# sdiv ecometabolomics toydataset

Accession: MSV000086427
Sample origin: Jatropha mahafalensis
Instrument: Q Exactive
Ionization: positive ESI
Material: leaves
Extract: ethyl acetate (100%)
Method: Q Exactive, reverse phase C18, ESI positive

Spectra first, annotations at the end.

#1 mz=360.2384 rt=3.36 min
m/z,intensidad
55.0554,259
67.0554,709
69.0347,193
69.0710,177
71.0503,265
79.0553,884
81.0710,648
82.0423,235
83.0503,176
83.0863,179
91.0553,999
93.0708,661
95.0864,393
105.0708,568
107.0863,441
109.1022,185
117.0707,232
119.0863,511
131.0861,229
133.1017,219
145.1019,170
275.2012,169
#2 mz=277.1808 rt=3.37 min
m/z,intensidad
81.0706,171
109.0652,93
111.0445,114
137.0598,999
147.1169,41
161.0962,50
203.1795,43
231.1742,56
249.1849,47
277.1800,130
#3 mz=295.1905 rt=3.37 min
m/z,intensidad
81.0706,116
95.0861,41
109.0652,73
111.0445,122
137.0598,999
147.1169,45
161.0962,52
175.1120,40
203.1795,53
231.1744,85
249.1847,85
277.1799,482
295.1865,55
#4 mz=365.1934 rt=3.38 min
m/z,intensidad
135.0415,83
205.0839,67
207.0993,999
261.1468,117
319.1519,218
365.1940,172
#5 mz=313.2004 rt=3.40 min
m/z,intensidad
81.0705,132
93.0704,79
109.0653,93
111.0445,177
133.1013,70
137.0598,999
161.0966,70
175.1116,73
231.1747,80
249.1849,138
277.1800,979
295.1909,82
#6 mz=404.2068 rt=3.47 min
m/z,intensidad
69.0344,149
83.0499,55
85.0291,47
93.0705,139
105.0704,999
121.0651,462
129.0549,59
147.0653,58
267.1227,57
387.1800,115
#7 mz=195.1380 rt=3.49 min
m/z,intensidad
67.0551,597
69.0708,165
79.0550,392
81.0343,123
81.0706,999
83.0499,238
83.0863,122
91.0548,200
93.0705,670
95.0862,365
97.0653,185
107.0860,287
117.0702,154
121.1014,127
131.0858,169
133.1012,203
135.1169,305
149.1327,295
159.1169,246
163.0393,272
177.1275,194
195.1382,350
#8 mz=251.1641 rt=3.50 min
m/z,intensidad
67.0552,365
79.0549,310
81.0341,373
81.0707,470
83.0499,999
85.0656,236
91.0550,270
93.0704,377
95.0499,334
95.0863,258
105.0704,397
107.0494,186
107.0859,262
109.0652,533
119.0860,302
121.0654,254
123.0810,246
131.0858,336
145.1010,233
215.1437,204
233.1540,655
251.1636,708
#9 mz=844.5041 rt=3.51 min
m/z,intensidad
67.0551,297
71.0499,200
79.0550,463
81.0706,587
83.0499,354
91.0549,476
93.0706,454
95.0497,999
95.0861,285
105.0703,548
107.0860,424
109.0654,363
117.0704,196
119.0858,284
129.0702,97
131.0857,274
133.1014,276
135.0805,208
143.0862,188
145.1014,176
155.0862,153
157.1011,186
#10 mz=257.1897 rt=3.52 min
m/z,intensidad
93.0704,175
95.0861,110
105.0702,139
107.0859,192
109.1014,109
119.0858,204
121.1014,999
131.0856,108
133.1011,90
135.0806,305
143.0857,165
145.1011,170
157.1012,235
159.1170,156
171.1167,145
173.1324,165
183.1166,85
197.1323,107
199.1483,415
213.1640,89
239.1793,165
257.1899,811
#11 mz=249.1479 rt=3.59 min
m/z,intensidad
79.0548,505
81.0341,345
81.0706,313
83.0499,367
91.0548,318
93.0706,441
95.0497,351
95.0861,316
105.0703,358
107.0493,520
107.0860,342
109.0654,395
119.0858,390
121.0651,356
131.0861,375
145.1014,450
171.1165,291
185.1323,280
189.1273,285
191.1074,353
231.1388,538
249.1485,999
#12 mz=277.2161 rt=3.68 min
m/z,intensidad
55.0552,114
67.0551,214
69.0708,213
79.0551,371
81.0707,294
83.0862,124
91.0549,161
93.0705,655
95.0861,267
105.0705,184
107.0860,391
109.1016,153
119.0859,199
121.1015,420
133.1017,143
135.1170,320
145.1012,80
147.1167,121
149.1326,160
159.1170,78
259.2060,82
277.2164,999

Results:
1 (360.2384): Ion C18H34NO6+, likely [M+NH4]+ of C18H30O6; structure open.
Annotated peaks: 145.1019 = C11H13+; 131.0861 = C10H11+; 119.0863 = C9H11+; 117.0707 = C9H9+; 109.1022 = C8H13+; 107.0863 = C8H11+; 105.0708 = C8H9+; 95.0864 = C7H11+; 93.0708 = C7H9+; 91.0553 = C7H7+; 83.0863 = C6H11+; 83.0503 = C5H7O+; 81.0710 = C6H9+; 79.0553 = C6H7+; 71.0503 = C4H7O+; 69.0710 = C5H9+; 69.0347 = C4H5O+; 67.0554 = C5H7+; 55.0554 = C4H7+
2 (277.1808): Composition C17H25O3+; not identified further.
Annotated peaks: 277.1800 = C17H25O3+ (precursor); 249.1849 = C16H25O2+ (loss of CO); 231.1742 = C16H23O+ (loss of CH2O2); 203.1795 = C15H23+ (loss of C2H2O3); 161.0962 = C11H13O+; 147.1169 = C11H15+; 137.0598 = C8H9O2+; 111.0445 = C6H7O2+; 109.0652 = C7H9O+; 81.0706 = C6H9+
3 (295.1905): Ion C17H27O4+, likely [M+H]+ of C17H26O4; structure open.
Annotated peaks: 277.1799 = C17H25O3+ (loss of H2O); 249.1847 = C16H25O2+ (loss of CH2O2); 231.1744 = C16H23O+ (loss of CH2O2 + H2O); 203.1795 = C15H23+ (loss of C2H4O4); 175.1120 = C12H15O+; 161.0962 = C11H13O+; 147.1169 = C11H15+; 137.0598 = C8H9O2+; 111.0445 = C6H7O2+; 109.0652 = C7H9O+; 95.0861 = C7H11+; 81.0706 = C6H9+
4 (365.1934): Ion C18H30NaO6+, likely [M+Na]+ of C18H30O6; structure open.
Annotated peaks: 365.1940 = C18H30NaO6+ (precursor); 319.1519 = C16H24NaO5+ (loss of C2H6O); 261.1468 = C14H22NaO3+; 207.0993 = C10H16NaO3+; 205.0839 = C10H14NaO3+; 135.0415 = C6H8NaO2+
5 (313.2004): Composition C17H29O5+; not identified further.
Annotated peaks: 295.1909 = C17H27O4+ (loss of H2O); 277.1800 = C17H25O3+ (loss of 2 H2O); 249.1849 = C16H25O2+ (loss of CH2O2 + H2O); 231.1747 = C16H23O+ (loss of CH6O4); 161.0966 = C11H13O+; 137.0598 = C8H9O2+; 111.0445 = C6H7O2+; 109.0653 = C7H9O+; 93.0704 = C7H9+; 81.0705 = C6H9+
6 (404.2068): Ion C22H30NO6+, likely [M+NH4]+ of C22H26O6; structure open.
Annotated peaks: 387.1800 = C22H27O6+ (loss of NH3); 267.1227 = C14H19O5+; 147.0653 = C6H11O4+; 129.0549 = C6H9O3+; 121.0651 = C8H9O+; 105.0704 = C8H9+; 93.0705 = C7H9+; 85.0291 = C4H5O2+; 83.0499 = C5H7O+; 69.0344 = C4H5O+
Structure candidates for C22H26O6 [M+NH4]+, most likely first: Cc1ccc(C2OC3COC(c4ccc(C)cc4)OC3C(C(O)CO)O2)cc1: 47%; Cc1ccc(C2OCC(C(O)C(O)C3COC(c4ccc(C)cc4)O3)O2)cc1: 9%; Cc1ccccc1C1OC2COC(c3ccccc3C)OC2C(C(O)CO)O1: 4%; Cc1ccc(C2OCC(C3OC(c4ccc(C)cc4)OC3C(O)CO)O2)cc1: 3%; other: 37%
7 (195.1380): Composition C12H19O2+; not identified further.
Annotated peaks: 195.1382 = C12H19O2+ (precursor); 177.1275 = C12H17O+ (loss of H2O); 159.1169 = C12H15+ (loss of 2 H2O); 149.1327 = C11H17+ (loss of CH2O2); 135.1169 = C10H15+ (loss of C2H4O2); 131.0858 = C10H11+ (loss of C2H8O2); 117.0702 = C9H9+ (loss of C3H10O2); 107.0860 = C8H11+ (loss of C4H8O2); 97.0653 = C6H9O+ (loss of C6H10O); 95.0862 = C7H11+; 93.0705 = C7H9+; 91.0548 = C7H7+; 83.0863 = C6H11+; 83.0499 = C5H7O+; 81.0706 = C6H9+; 81.0343 = C5H5O+; 79.0550 = C6H7+; 69.0708 = C5H9+; 67.0551 = C5H7+
8 (251.1641): Level 3: related to the [M+H-H2O]+ ion of Dihydroartemisinin, CC1CCC2C(C)C(O)OC3OC4(C)CCC1C32OO4, with -O (-15.9949 Da). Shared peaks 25, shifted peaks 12. Ion formula C15H23O3+. The formula is firmer than the structure.
Annotated peaks: 251.1636 = C15H23O3+ (precursor); 233.1540 = C15H21O2+ (loss of H2O); 215.1437 = C15H19O+ (loss of 2 H2O); 145.1010 = C11H13+; 131.0858 = C10H11+; 123.0810 = C8H11O+; 121.0654 = C8H9O+; 119.0860 = C9H11+; 109.0652 = C7H9O+; 107.0859 = C8H11+; 105.0704 = C8H9+; 95.0863 = C7H11+; 95.0499 = C6H7O+; 93.0704 = C7H9+; 91.0550 = C7H7+; 85.0656 = C5H9O+; 81.0707 = C6H9+; 79.0549 = C6H7+; 67.0552 = C5H7+
9 (844.5041): Ion C43H74NO15+, likely [M+NH4]+ of C43H70O15; structure open.
Annotated peaks: 157.1011 = C12H13+; 155.0862 = C12H11+; 145.1014 = C11H13+; 143.0862 = C11H11+; 135.0805 = C9H11O+; 131.0857 = C10H11+; 129.0702 = C10H9+; 119.0858 = C9H11+; 117.0704 = C9H9+; 109.0654 = C7H9O+; 107.0860 = C8H11+; 105.0703 = C8H9+; 95.0861 = C7H11+; 95.0497 = C6H7O+; 93.0706 = C7H9+; 91.0549 = C7H7+; 83.0499 = C5H7O+; 81.0706 = C6H9+; 79.0550 = C6H7+; 71.0499 = C4H7O+; 67.0551 = C5H7+
10 (257.1897): Composition C18H25O+; not identified further.
Annotated peaks: 257.1899 = C18H25O+ (precursor); 239.1793 = C18H23+ (loss of H2O); 213.1640 = C16H21+ (loss of C2H4O); 199.1483 = C15H19+ (loss of C3H6O); 197.1323 = C15H17+ (loss of C3H8O); 183.1166 = C14H15+ (loss of C4H10O); 173.1324 = C13H17+ (loss of C5H8O); 171.1167 = C13H15+ (loss of C5H10O); 159.1170 = C12H15+ (loss of C6H10O); 157.1012 = C12H13+; 145.1011 = C11H13+; 143.0857 = C11H11+; 135.0806 = C9H11O+; 131.0856 = C10H11+; 119.0858 = C9H11+; 109.1014 = C8H13+; 107.0859 = C8H11+; 105.0702 = C8H9+; 95.0861 = C7H11+; 93.0704 = C7H9+
11 (249.1479): Composition C15H21O3+; not identified further.
Annotated peaks: 249.1485 = C15H21O3+ (precursor); 231.1388 = C15H19O2+ (loss of H2O); 191.1074 = C12H15O2+ (loss of C3H6O); 189.1273 = C13H17O+ (loss of C2H4O2); 185.1323 = C14H17+ (loss of CH2O2 + H2O); 171.1165 = C13H15+ (loss of C2H6O3); 145.1014 = C11H13+; 131.0861 = C10H11+; 121.0651 = C8H9O+; 119.0858 = C9H11+; 109.0654 = C7H9O+; 107.0860 = C8H11+; 107.0493 = C7H7O+; 105.0703 = C8H9+; 95.0861 = C7H11+; 95.0497 = C6H7O+; 93.0706 = C7H9+; 91.0548 = C7H7+; 83.0499 = C5H7O+; 81.0706 = C6H9+; 81.0341 = C5H5O+; 79.0548 = C6H7+
12 (277.2161): Composition C18H29O2+; not identified further.
Annotated peaks: 277.2164 = C18H29O2+ (precursor); 259.2060 = C18H27O+ (loss of H2O); 159.1170 = C12H15+; 149.1326 = C11H17+; 147.1167 = C11H15+; 145.1012 = C11H13+; 135.1170 = C10H15+; 119.0859 = C9H11+; 109.1016 = C8H13+; 107.0860 = C8H11+; 105.0705 = C8H9+; 95.0861 = C7H11+; 93.0705 = C7H9+; 91.0549 = C7H7+; 83.0862 = C6H11+; 81.0707 = C6H9+; 79.0551 = C6H7+; 69.0708 = C5H9+; 67.0551 = C5H7+; 55.0552 = C4H7+
